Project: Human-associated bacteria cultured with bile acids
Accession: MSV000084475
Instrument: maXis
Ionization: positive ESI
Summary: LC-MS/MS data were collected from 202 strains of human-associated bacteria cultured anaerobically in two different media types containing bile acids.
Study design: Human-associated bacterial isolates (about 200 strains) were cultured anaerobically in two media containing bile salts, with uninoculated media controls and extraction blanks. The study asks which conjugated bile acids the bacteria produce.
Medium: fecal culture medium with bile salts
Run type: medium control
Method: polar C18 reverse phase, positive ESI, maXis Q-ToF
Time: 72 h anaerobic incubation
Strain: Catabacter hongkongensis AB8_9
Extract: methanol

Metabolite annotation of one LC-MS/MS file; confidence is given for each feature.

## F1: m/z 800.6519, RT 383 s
86.098 12
128.961 8
137.081 6 C5H13O4+
152.057 5
156.964 9
158.966 11
160.003 7
164.937 7
174.960 5
184.075 100 C12H10NO+
185.073 7
200.951 5
204.917 5
226.956 11
254.906 11
264.274 17
264.926 5
282.293 6
283.291 5
310.933 5
321.017 6
353.925 6
360.862 7
376.312 5
377.256 6
400.984 7
445.223 6
462.796 6
481.199 5
604.609 7
616.606 7 C41H78NO2+
738.538 6
756.488 5
796.531 7
797.536 8
797.615 5
ether phosphatidylcholine; PC O-38:2; C46H90NO7P; [M+H]+.

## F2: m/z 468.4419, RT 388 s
81.071 9
91.055 9 C7H7+
102.093 24
123.120 13
128.953 6
137.130 10
167.015 12
167.054 5
184.171 14 C11H22NO+
184.891 10
186.902 8
198.959 9
205.118 13
209.133 10
221.019 7
225.115 7
234.930 9
267.264 6
279.166 7
311.295 19 C20H39O2+
312.291 7 C19H38NO2+
322.169 10
323.191 7
328.322 20 C20H42NO2+
329.324 8
350.372 7
355.926 11
356.243 11
368.354 100 C23H46NO2+
369.352 27 C27H45+
423.280 6
426.321 7
468.439 39 C29H58NO3+ (precursor)
The ion is C29H58NO3+. Estimated probability 0.94.
Chance of each structure for C29H57NO3 [M+H]+: CCCCCCCCCCCCCCCCCC(=O)OCCN1C(C)(C)CC(O)CC1(C)C 0.10; something else 0.90

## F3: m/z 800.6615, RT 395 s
86.096 3
90.976 4
104.107 4
184.075 100 C12H10NO+
185.078 9
252.275 4
264.268 40 C18H34N+
265.269 7
282.276 7
590.584 6
602.583 11
603.586 3
620.597 4 C40H78NO3+
621.599 4
[M+H]+ of C46H89NO9. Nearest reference: HexCer 40:1;O3; the fit is partial. Only the total of carbons and double bonds is known.

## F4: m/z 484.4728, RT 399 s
83.063 6
85.029 6 C4H5O2+
85.102 7
88.074 6
102.093 11
123.113 4
158.972 4
165.043 7
169.163 6
189.173 6
200.202 6 C12H26NO+
210.987 4
218.213 9
228.233 67 C14H30NO+
229.233 9
237.117 6
246.251 8
247.966 5
255.235 8
256.234 18
257.218 5
274.281 5
279.120 6
283.263 100 C18H35O2+
284.267 33
311.299 8
357.265 6
421.256 5
429.298 4
437.266 6
438.265 4
443.315 7
466.281 3
481.837 5
482.469 6
484.473 56
The ion is C30H62NO3+. Estimated probability 0.91.

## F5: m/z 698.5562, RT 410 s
95.087 7
97.102 6 C7H13+
120.078 5
148.985 5
184.074 100
201.129 5
218.914 8
226.952 22
233.072 6
233.113 5
250.998 4
251.129 5 C14H19O4+
252.269 13 C17H34N+
258.995 5
263.292 6
264.270 61 C18H34N+
265.270 10
266.281 5
282.278 12 C18H36NO+
336.927 5
353.325 6
393.387 4
408.312 5 C24H42NO4+
430.915 6
445.342 5
476.873 5
506.484 7
518.492 16 C34H64NO2+
519.504 8
520.499 8
557.545 5
560.492 12 C32H66NO6+
561.492 6
595.507 5
628.357 5
695.632 8
Head-group and chain ions give hexosylceramide: HexCer 18:1;O2/16:1, C40H75NO8, [M+H]+.
